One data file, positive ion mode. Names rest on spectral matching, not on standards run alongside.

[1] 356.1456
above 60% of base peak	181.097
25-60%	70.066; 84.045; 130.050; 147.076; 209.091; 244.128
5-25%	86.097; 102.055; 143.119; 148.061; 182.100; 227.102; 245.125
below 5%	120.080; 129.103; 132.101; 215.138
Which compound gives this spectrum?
Likely formula C15H21N3O7 ([M+H]+, ion C15H22N3O7+). Confidence 0.90. Elutes at 0.6 min.
Peak assignments: 70.066: C4H8N+; 84.045: C4H6NO+; 86.097: C5H12N+; 102.055: C4H8NO2+; 120.080: C8H10N+; 129.103: C6H13N2O+; 130.050: C5H8NO3+; 132.101: C6H14NO2+; 147.076: C5H11N2O3+; 181.097: C9H13N2O2+ loss of C6H9NO5; 209.091: C10H13N2O3+ loss of C5H9NO4; 215.138: C10H19N2O3+ loss of C5H3NO4; 227.102: C10H15N2O4+ loss of C5H7NO3; 244.128: C10H18N3O4+ loss of C5H4O3
Ranked candidates for C15H21N3O7 [M+H]+: O=C(O)CCC(NC(=O)C1CCCN1C(=O)C1CCC(=O)N1)C(=O)O (in silico) 15%; none of these 85%

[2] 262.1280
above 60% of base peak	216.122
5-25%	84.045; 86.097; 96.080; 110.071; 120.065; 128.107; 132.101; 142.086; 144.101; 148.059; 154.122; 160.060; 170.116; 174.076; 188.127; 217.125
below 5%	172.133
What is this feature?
Likely formula C11H19NO6 ([M+H]+, ion C11H20NO6+). Likely class: Carboxylic acids and derivatives. Confidence 0.87. Elutes at 0.6 min.
Peak assignments: 84.045: C4H6NO+ loss of C7H14O5; 86.097: C5H12N+ loss of C6H8O6; 96.080: C6H10N+ loss of C5H10O6; 120.065: C4H10NO3+ loss of C7H10O3; 128.107: C7H14NO+ loss of C4H6O5; 132.101: C6H14NO2+ loss of C5H6O4; 142.086: C7H12NO2+ loss of C4H8O4; 144.101: C7H14NO2+ loss of C4H6O4; 154.122: C9H16NO+ loss of C2H4O5; 160.060: C6H10NO4+ loss of C5H10O2; 170.116: C9H16NO2+ loss of C2H4O4; 172.133: C9H18NO2+ loss of C2H2O4; 174.076: C7H12NO4+ loss of C4H8O2; 188.127: C9H18NO3+ loss of C2H2O3; 216.122: C10H18NO4+ loss of CH2O2
Ranked candidates for C11H19NO6 [M+H]+: Leucinopine, CC(C)CC(NC(CCC(=O)O)C(=O)O)C(=O)O 8%; Isoleucinopine, CCC(C)C(NC(CCC(=O)O)C(=O)O)C(=O)O 4%; none of these 88%

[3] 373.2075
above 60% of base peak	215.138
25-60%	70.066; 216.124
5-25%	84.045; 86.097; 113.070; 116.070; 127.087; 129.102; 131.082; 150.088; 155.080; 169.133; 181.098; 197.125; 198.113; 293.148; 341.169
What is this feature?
Likely formula C16H28N4O6 ([M+H]+, ion C16H29N4O6+). Confidence 0.95. Elutes at 0.8 min.
Peak assignments: 84.045: C4H6NO+; 113.070: C5H9N2O+; 116.070: C5H10NO2+; 129.102: C6H13N2O+; 131.082: C5H11N2O2+; 169.133: C9H17N2O+; 197.125: C5H17N4O4+ loss of C11H12O2; 198.113: C10H16NO3+ loss of C6H13N3O3; 215.138: C10H19N2O3+ loss of C6H10N2O3; 293.148: C15H21N2O4+ loss of CH8N2O2
Ranked candidates for C16H28N4O6 [M+H]+: CC(C)C(NC(=O)C1CCCN1C(=O)C(NC(=O)CN)C(C)O)C(=O)O (in silico) 12%; none of these 88%

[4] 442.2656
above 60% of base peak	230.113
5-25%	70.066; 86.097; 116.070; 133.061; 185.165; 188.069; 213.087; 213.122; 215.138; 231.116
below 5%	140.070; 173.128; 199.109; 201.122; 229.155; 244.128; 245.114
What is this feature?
Likely formula C20H35N5O6 ([M+H]+, ion C20H36N5O6+). Confidence 0.93. Elutes at 0.9 min.
Peak assignments: 86.097: C5H12N+; 116.070: C5H10NO2+; 133.061: C4H9N2O3+; 185.165: C10H21N2O+; 213.087: C9H13N2O4+; 213.122: C10H17N2O3+; 215.138: C10H19N2O3+; 230.113: C9H16N3O4+
Ranked candidates for C20H35N5O6 [M+H]+: CCC(C)C(N)C(=O)NC(C(=O)N1CCCC1C(=O)NC(CC(N)=O)C(=O)O)C(C)C (in silico) 10%; CC(C)CC(N)C(=O)NC(C(=O)N1CCCC1C(=O)NC(CC(N)=O)C(=O)O)C(C)C (in silico) 7%; none of these 83%

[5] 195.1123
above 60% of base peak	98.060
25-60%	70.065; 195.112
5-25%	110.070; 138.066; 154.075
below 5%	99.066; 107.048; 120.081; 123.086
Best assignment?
Composition C10H15N2O2+; not identified further. Confidence 1.00. Elutes at 0.9 min.
Peak assignments: 70.065: C4H8N+ loss of C6H7NO2; 98.060: C5H8NO+ loss of C5H7NO; 107.048: C7H7O+ loss of C3H8N2O; 195.112: C10H15N2O2+ (precursor)

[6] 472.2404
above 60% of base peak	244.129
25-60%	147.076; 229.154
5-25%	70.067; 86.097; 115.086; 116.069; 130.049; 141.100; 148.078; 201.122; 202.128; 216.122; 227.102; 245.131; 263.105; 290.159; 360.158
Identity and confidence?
Likely formula C20H33N5O8 ([M+H]+, ion C20H34N5O8+). Likely class: Polypeptides. Confidence 0.98. Elutes at 1.2 min.
Peak assignments: 86.097: C5H12N+; 115.086: C5H11N2O+; 130.049: C5H8NO3+; 147.076: C5H11N2O3+; 201.122: C9H17N2O3+; 216.122: C10H18NO4+; 227.102: C10H15N2O4+; 229.154: C11H21N2O3+; 244.129: C10H18N3O4+; 290.159: C13H24NO6+ loss of C7H10N4O2

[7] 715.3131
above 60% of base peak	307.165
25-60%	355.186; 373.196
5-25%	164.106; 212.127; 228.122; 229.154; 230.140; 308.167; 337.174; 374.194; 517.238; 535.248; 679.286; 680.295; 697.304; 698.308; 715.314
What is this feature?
C40H40FN8O4+ fits the precursor and fragments; [M+H]+ of C40H39FN8O4. Structure not assigned. Elutes at 1.4 min.
Peak assignments: 228.122: C11H18NO4+; 229.154: C11H21N2O3+; 337.174: C10H22FN8O4+; 679.286: C40H37N7O4+•; 680.295: C40H38N7O4+ loss of H2FN; 697.304: C40H38FN8O3+ loss of H2O; 715.314: C40H40FN8O4+ (precursor)

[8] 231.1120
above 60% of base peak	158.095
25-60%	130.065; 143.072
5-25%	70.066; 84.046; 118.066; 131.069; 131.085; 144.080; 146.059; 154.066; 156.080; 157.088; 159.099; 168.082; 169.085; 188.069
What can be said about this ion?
Level 2: Tetrahydroharman-3-carboxylic acid | C13H14N2O2 | [M+H]+ | OC(=O)C1Cc2c([nH]c3ccccc23)C(C)N1. Elutes at 1.9 min.
Peak assignments: 130.065: C9H8N+ indolylmethyl (quinolinium); 143.072: C10H9N+•; 144.080: C10H10N+ loss of C3H5NO2; 156.080: C11H10N+ loss of C2H5NO2; 157.088: C11H11N+•; 158.095: C11H12N+ loss of C2H3NO2; 188.069: C11H10NO2+ loss of C2H5N

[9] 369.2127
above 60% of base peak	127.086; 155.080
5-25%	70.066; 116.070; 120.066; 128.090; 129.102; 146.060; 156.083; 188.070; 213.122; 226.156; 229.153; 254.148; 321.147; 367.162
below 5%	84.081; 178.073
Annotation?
Likely formula C17H28N4O5 ([M+H]+, ion C17H29N4O5+). Likely class: Polypeptides. Confidence 0.99. Elutes at 2.0 min.
Peak assignments: 70.066: C4H8N+; 84.081: C5H10N+; 116.070: C5H10NO2+; 127.086: C6H11N2O+; 129.102: C6H13N2O+; 146.060: C9H8NO+; 155.080: C7H11N2O2+; 188.070: C11H10NO2+ loss of C6H19N3O3; 213.122: C10H17N2O3+ loss of C7H12N2O2; 254.148: C12H20N3O3+ loss of C5H9NO2
Ranked candidates for C17H28N4O5 [M+H]+: CC(C)C(NC(=O)C1CCCN1C(=O)CN)C(=O)N1CCCC1C(=O)O (in silico) 18%; none of these 82%

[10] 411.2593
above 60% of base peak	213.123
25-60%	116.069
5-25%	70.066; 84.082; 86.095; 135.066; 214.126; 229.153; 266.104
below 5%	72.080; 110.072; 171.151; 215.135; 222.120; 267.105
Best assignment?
No confident match or formula. Elutes at 2.1 min.

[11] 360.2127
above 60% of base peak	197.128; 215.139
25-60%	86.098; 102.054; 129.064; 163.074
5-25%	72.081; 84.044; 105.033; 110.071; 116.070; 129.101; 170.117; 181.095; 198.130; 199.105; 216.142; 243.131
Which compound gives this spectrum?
Likely formula C16H29N3O6 ([M+H]+, ion C16H30N3O6+). Confidence 0.97. Elutes at 2.2 min.
Peak assignments: 72.081: C4H10N+; 84.044: C4H6NO+; 102.054: C4H8NO2+; 105.033: C7H5O+; 110.071: C5H8N3+; 116.070: C5H10NO2+; 129.101: C6H13N2O+; 163.074: C10H11O2+ loss of C6H19N3O4; 170.117: C9H16NO2+ loss of C7H14N2O4; 197.128: C10H17N2O2+ loss of C6H13NO4; 215.139: C10H19N2O3+ loss of C6H11NO3
Ranked candidates for C16H29N3O6 [M+H]+: Glu-Ile-Val, CCC(C)C(NC(=O)C(N)CCC(=O)O)C(=O)NC(C(=O)O)C(C)C 12%; Glu-Leu-Val, CC(C)CC(NC(=O)C(N)CCC(=O)O)C(=O)NC(C(=O)O)C(C)C 8%; none of these 80%

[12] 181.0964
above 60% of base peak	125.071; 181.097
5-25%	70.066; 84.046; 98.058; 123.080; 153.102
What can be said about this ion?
Composition C9H13N2O2+; not identified further. Possibly formed in the source. Confidence 1.00. Elutes at 2.4 min.
Peak assignments: 123.080: C8H11O+ loss of CH2N2O; 125.071: C6H9N2O+ loss of C3H4O; 153.102: C8H13N2O+ loss of CO; 181.097: C9H13N2O2+ (precursor)

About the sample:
Organism or sample type: Homo sapiens
Mass spectrometer: maXis
Preparation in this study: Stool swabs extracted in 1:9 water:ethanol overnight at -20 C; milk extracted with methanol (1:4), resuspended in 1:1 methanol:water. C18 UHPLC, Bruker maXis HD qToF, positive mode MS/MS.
Clinical group: preterm infant
Material: milk feed
Method: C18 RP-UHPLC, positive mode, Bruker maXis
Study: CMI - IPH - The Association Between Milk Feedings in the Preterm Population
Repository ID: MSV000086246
